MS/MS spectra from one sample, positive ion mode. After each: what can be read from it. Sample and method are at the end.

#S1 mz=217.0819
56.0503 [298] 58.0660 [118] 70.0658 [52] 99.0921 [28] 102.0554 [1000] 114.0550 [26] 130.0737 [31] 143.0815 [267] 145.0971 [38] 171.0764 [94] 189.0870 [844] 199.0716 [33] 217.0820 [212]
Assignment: C8H13N2O5+; most likely C8H12N2O5 as [M+H]+. No structure assigned. Class: Carboxylic acids and derivatives. Estimated probability 0.80. Observed at 0.9 min.
Structure candidates, most likely first: 2-[4-(carboxymethyl)-3-oxopiperazin-1-yl]acetic acid, O=C(O)CN1CCN(CC(=O)O)C(=O)C1 as [M+H]+: 0.29 | Ethylenediaminetriacetic acid, O=C(O)CNCCN(CC(=O)O)CC(=O)O as [M+H-H2O]+: 0.18 | none of these: 0.53
Peak assignments: 56.0503 C3H6N+ | 58.0660 C3H8N+ | 70.0658 C4H8N+ | 102.0554 C4H8NO2+ | 143.0815 C6H11N2O2+ | 171.0764 C7H11N2O3+ | 189.0870 C7H13N2O4+ | 217.0820 C8H13N2O5+ precursor

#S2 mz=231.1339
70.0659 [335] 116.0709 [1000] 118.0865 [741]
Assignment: The ion is C10H19N2O4+. Class: Carboxylic acids and derivatives. Estimated probability 0.99. Observed at 0.9 min.
Peak assignments: 70.0659 C4H8N+ | 116.0709 C5H10NO2+ | 118.0865 C5H12NO2+

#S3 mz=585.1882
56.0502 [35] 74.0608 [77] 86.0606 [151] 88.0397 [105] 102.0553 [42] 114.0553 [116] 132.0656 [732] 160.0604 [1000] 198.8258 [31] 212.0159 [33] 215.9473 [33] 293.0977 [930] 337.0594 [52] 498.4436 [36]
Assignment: The ion is C20H33N4O16+. Class: Carboxylic acids and derivatives. Estimated probability 0.99. Observed at 1.0 min.
Peak assignments: 74.0608 C3H8NO+ | 86.0606 C4H8NO+ | 88.0397 C3H6NO2+ | 102.0553 C4H8NO2+ | 114.0553 C5H8NO2+ | 132.0656 C5H10NO3+ | 160.0604 C6H10NO4+

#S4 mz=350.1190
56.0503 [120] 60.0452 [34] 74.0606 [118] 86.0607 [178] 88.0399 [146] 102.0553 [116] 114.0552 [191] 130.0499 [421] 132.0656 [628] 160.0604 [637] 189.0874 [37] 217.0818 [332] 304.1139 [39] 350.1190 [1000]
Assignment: C12H20N3O9+; most likely C12H19N3O9 as [M+H]+. No structure assigned. Class: Carboxylic acids and derivatives. Estimated probability 1.00. Observed at 1.1 min.
Structure candidates for C12H19N3O9 [M+H]+, most likely first: O=C(O)CNC(=O)CN(CCN(CC(=O)O)CC(=O)O)CC(=O)O (in silico): 0.22 | none of these: 0.78
Peak assignments: 56.0503 C3H6N+ | 60.0452 C2H6NO+ | 74.0606 C3H8NO+ | 86.0607 C4H8NO+ | 88.0399 C3H6NO2+ | 102.0553 C4H8NO2+ | 114.0552 C5H8NO2+ | 130.0499 C5H8NO3+ | 132.0656 C5H10NO3+ | 160.0604 C6H10NO4+ | 189.0874 C7H13N2O4+ | 217.0818 C8H13N2O5+ | 350.1190 C12H20N3O9+ precursor

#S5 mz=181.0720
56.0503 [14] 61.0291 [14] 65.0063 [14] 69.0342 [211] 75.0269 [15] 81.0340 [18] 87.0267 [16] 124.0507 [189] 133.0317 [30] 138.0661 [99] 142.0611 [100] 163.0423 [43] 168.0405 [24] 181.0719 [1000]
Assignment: C7H9N4O2+; most likely C7H8N4O2 as [M+H]+. No structure assigned. Estimated probability 0.93. Observed at 1.3 min.
Structure candidates for C7H8N4O2 [M+H]+, most likely first: Theophylline, Cn1c(=O)c2[nH]cnc2n(C)c1=O: 0.11 | 1-methyl-8-methylidene-7,9-dihydro-3H-purine-2,6-dione, C=C1Nc2[nH]c(=O)n(C)c(=O)c2N1: 0.07 | 1,9-dimethyl-3H-purine-2,6-dione, Cn1c(=O)[nH]c2c(ncn2C)c1=O: 0.05 | Paraxanthine, Cn1c(O)nc2ncn(C)c2c1=O: 0.04 | none of these: 0.73
Peak assignments: 56.0503 C3H6N+ | 61.0291 C2H5O2+ | 69.0342 C4H5O+ | 81.0340 C5H5O+ | 124.0507 C5H6N3O+ | 138.0661 C6H8N3O+ | 142.0611 C5H8N3O2+ | 181.0719 C7H9N4O2+ precursor

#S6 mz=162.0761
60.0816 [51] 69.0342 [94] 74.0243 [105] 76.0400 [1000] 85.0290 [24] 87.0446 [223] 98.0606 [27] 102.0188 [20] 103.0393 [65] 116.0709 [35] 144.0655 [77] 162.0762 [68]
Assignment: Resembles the [M+H]+ spectrum of 3-hydroxybutyroyl alanine (CC(O)CC(=O)NC(C)C(=O)O, m/z 176.0917); the precursor differs by -CH2. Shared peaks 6, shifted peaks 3. Likely C6H11NO4, observed as [M+H]+. Suggests one CH2 fewer (demethylated form or lower homolog). The formula is firmer than the structure. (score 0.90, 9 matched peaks). Observed at 1.4 min.
Peak assignments: 69.0342 C4H5O+ | 74.0243 C2H4NO2+ | 76.0400 C2H6NO2+ | 87.0446 C4H7O2+ | 98.0606 C5H8NO+ | 102.0188 C3H4NO3+ | 116.0709 C5H10NO2+ | 144.0655 C6H10NO3+ | 162.0762 C6H12NO4+ precursor

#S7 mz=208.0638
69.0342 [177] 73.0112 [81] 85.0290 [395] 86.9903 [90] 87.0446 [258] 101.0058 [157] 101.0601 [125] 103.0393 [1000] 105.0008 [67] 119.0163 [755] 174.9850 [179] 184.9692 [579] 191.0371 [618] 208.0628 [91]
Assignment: The ion is C7H14NO4S+. Estimated probability 1.00. Observed at 1.7 min.
Peak assignments: 69.0342 C4H5O+ | 73.0112 C3H5S+ | 85.0290 C4H5O2+ | 86.9903 C3H3OS+ | 87.0446 C4H7O2+ | 101.0058 C4H5OS+ | 101.0601 C5H9O2+ | 103.0393 C4H7O3+ | 105.0008 C3H5O2S+ | 119.0163 C4H7O2S+ | 191.0371 C7H11O4S+ | 208.0628 C7H14NO4S+ precursor

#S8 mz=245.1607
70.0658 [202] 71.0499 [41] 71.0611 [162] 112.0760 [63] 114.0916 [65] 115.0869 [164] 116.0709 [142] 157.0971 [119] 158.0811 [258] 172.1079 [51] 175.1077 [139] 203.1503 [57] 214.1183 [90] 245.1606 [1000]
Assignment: C10H21N4O3+; most likely C10H20N4O3 as [M+H]+. No structure assigned. Class: Carboxylic acids and derivatives. Estimated probability 0.98. Observed at 1.8 min.
Structure candidates for C10H20N4O3 [M+H]+, most likely first: CN=C(NC)NCCCC(NC(C)=O)C(=O)O (in silico): 0.22 | none of these: 0.78
Peak assignments: 70.0658 C4H8N+ | 71.0499 C4H7O+ | 71.0611 C3H7N2+ | 112.0760 C6H10NO+ | 114.0916 C6H12NO+ | 115.0869 C5H11N2O+ | 116.0709 C5H10NO2+ | 157.0971 C7H13N2O2+ | 158.0811 C7H12NO3+ | 172.1079 C7H14N3O2+ | 175.1077 C7H15N2O3+ | 203.1503 C8H19N4O2+ | 245.1606 C10H21N4O3+ precursor

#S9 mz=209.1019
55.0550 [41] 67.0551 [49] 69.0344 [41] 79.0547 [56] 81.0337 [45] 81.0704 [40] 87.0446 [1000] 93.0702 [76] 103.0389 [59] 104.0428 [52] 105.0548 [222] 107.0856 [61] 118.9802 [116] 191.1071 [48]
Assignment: The ion is C8H17O6+. Estimated probability 0.98. Observed at 1.9 min.
Peak assignments: 55.0550 C4H7+ | 67.0551 C5H7+ | 69.0344 C4H5O+ | 79.0547 C6H7+ | 81.0337 C5H5O+ | 81.0704 C6H9+ | 87.0446 C4H7O2+ | 93.0702 C7H9+ | 103.0389 C4H7O3+ | 105.0548 C4H9O3+

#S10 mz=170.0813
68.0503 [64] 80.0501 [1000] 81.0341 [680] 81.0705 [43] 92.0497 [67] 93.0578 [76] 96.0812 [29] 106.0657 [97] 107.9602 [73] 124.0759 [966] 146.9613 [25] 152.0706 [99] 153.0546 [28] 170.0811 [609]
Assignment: C8H12NO3+; most likely C8H11NO3 as [M+H]+. No structure assigned. Estimated probability 0.73. Observed at 3.1 min.
Peak assignments: 68.0503 C4H6N+ | 80.0501 C5H6N+ | 81.0341 C5H5O+ | 81.0705 C6H9+ | 92.0497 C6H6N+ | 106.0657 C7H8N+ | 124.0759 C7H10NO+ | 152.0706 C8H10NO2+ | 170.0811 C8H12NO3+ precursor

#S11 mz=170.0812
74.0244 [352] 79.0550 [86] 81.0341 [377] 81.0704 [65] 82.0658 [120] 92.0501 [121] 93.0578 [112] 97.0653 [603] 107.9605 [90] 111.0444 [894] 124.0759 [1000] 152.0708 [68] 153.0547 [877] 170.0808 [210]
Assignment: C8H12NO3+; most likely C8H11NO3 as [M+H]+. No structure assigned. Class: Carboxylic acids and derivatives. Estimated probability 0.96. Observed at 4.2 min.
Structure candidates for C8H11NO3 [M+H]+, most likely first: 2-amino-3-(5-methylfuran-2-yl)propanoic acid, Cc1ccc(CC(N)C(=O)O)o1: 0.31 | 2-amino-3-(2-methylfuran-3-yl)propanoic acid, Cc1occc1CC(N)C(=O)O: 0.10 | none of these: 0.59
Peak assignments: 74.0244 C2H4NO2+ | 79.0550 C6H7+ | 81.0341 C5H5O+ | 81.0704 C6H9+ | 82.0658 C5H8N+ | 92.0501 C6H6N+ | 93.0578 C6H7N+• | 97.0653 C6H9O+ | 111.0444 C6H7O2+ | 124.0759 C7H10NO+ | 152.0708 C8H10NO2+ | 153.0547 C8H9O3+ | 170.0808 C8H12NO3+ precursor

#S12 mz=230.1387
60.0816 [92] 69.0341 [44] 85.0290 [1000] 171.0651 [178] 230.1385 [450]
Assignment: Lipid: CAR 4:1 (C11H19NO4, [M+H]+). Observed at 4.5 min.
Peak assignments: 60.0816 C3H10N+ | 69.0341 C4H5O+ | 85.0290 C4H5O2+ | 171.0651 C8H11O4+ | 230.1385 C11H20NO4+ precursor

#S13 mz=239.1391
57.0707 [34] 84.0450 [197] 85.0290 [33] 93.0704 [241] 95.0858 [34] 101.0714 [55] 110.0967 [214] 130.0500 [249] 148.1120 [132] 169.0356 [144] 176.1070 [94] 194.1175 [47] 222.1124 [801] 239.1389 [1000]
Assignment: The ion is C12H19N2O3+. Estimated probability 0.99. Observed at 4.7 min.
Peak assignments: 57.0707 C4H9+ | 84.0450 C4H6NO+ | 85.0290 C4H5O2+ | 93.0704 C7H9+ | 95.0858 C7H11+ | 101.0714 C4H9N2O+ | 110.0967 C7H12N+ | 130.0500 C5H8NO3+ | 148.1120 C10H14N+ | 176.1070 C11H14NO+ | 194.1175 C11H16NO2+ | 222.1124 C12H16NO3+ | 239.1389 C12H19N2O3+ precursor

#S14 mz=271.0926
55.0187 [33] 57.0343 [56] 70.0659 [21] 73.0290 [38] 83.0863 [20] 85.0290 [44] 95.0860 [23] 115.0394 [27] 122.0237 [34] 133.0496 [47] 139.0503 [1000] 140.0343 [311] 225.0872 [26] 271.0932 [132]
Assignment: C11H15N2O6+; most likely C11H14N2O6 as [M+H]+. No structure assigned. Estimated probability 0.85. Observed at 4.7 min.
Structure candidates for C11H14N2O6 [M+H]+, most likely first: 1 Beta-ribofuranosylpyridin-4-one 3-carboxamide, NC(=O)c1cn(C2OC(CO)C(O)C2O)ccc1=O: 0.12 | NC(=O)c1cccn(C2OC(CO)C(O)C2O)c1=O: 0.06 | none of these: 0.82
Peak assignments: 57.0343 C3H5O+ | 85.0290 C4H5O2+ | 133.0496 C5H9O4+ | 139.0503 C6H7N2O2+ | 140.0343 C6H6NO3+ | 271.0932 C11H15N2O6+ precursor

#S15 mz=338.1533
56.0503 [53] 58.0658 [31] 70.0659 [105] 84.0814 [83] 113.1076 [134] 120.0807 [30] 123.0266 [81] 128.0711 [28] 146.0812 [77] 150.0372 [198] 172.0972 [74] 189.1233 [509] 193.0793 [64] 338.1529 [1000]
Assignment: C16H24N3O3S+; most likely C16H23N3O3S as [M+H]+. No structure assigned. Estimated probability 0.94. Observed at 4.7 min.
Peak assignments: 56.0503 C3H6N+ | 58.0658 C3H8N+ | 70.0659 C4H8N+ | 84.0814 C5H10N+ | 113.1076 C6H13N2+ | 120.0807 C8H10N+ | 123.0266 C7H7S+ | 128.0711 C6H10NO2+ | 146.0812 C6H12NO3+ | 150.0372 C8H8NS+ | 172.0972 C8H14NO3+ | 189.1233 C8H17N2O3+ | 193.0793 C10H13N2S+ | 338.1529 C16H24N3O3S+ precursor

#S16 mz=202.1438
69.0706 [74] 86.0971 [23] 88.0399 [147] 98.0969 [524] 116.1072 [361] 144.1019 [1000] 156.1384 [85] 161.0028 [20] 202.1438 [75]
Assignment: C10H20NO3+; most likely C10H19NO3 as [M+H]+. No structure assigned. Class: Carboxylic acids and derivatives. Estimated probability 0.99. Observed at 4.8 min.
Structure candidates for C10H19NO3 [M+H]+, most likely first: CCC(C)C(NCCC(C)=O)C(=O)O (in silico): 0.20 | CC(=O)CC(C)NC(C(=O)O)C(C)C: 0.08 | none of these: 0.72
Peak assignments: 69.0706 C5H9+ | 88.0399 C3H6NO2+ | 98.0969 C6H12N+ | 116.1072 C6H14NO+ | 144.1019 C7H14NO2+ | 156.1384 C9H18NO+ | 202.1438 C10H20NO3+ precursor

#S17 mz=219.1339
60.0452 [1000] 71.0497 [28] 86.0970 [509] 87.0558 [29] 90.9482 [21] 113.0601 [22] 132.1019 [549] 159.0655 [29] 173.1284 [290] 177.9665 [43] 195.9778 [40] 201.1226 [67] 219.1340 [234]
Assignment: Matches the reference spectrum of Serylleucine. Formula C9H18N2O4, ion [M+H]+, structure CC(C)CC(NC(=O)C(N)CO)C(=O)O. Regioisomers cannot be ruled out by MS2. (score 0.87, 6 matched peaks). Observed at 4.8 min.
Peak assignments: 60.0452 C2H6NO+ | 86.0970 C5H12N+ | 87.0558 C3H7N2O+ | 132.1019 C6H14NO2+ | 173.1284 C8H17N2O2+ | 219.1340 C9H19N2O4+ precursor

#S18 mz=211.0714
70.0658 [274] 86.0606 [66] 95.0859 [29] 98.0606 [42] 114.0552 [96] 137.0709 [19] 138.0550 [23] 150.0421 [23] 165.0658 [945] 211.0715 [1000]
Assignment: C9H11N2O4+; most likely C9H10N2O4 as [M+H]+. No structure assigned. Estimated probability 0.94. Observed at 4.8 min.
Peak assignments: 70.0658 C4H8N+ | 86.0606 C4H8NO+ | 98.0606 C5H8NO+ | 114.0552 C5H8NO2+ | 165.0658 C8H9N2O2+ | 211.0715 C9H11N2O4+ precursor

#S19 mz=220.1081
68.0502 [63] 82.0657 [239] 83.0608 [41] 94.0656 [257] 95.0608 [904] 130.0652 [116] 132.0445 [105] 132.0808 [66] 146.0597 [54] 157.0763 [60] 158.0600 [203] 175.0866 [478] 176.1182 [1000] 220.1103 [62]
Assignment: C11H14N3O2+; most likely C11H13N3O2 as [M+H]+. No structure assigned. Estimated probability 0.91. Observed at 4.8 min.
Peak assignments: 68.0502 C4H6N+ | 82.0657 C5H8N+ | 83.0608 C4H7N2+ | 94.0656 C6H8N+ | 95.0608 C5H7N2+ | 130.0652 C9H8N+ | 132.0445 C8H6NO+ | 132.0808 C9H10N+ | 146.0597 C9H8NO+ | 157.0763 C10H9N2+ | 158.0600 C10H8NO+ | 175.0866 C10H11N2O+ | 176.1182 C10H14N3+ | 220.1103 C11H14N3O2+ precursor

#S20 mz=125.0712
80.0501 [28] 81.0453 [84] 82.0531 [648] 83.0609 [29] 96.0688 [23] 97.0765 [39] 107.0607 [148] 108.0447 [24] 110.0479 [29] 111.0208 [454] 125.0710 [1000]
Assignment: The ion is C6H9N2O+. Estimated probability 0.92. Observed at 4.8 min.
Structure candidates for C6H8N2O [M+H]+, most likely first: 1-(1H-imidazol-5-yl)propan-2-one, CC(=O)Cc1cnc[nH]1: 0.06 | 3-(1H-imidazol-5-yl)propanal, O=CCCc1cnc[nH]1: 0.05 | 2-(1H-pyrrol-2-ylamino)acetaldehyde, O=CCNc1ccc[nH]1: 0.03 | none of these: 0.86
Peak assignments: 80.0501 C5H6N+ | 81.0453 C4H5N2+ | 83.0609 C4H7N2+ | 97.0765 C5H9N2+ | 107.0607 C6H7N2+ | 125.0710 C6H9N2O+ precursor

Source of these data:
Organism or sample type: Homo sapiens
Study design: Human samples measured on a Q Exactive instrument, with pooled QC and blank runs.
Method: Q Exactive
Title: data grenoble-08-06-2020-blabla
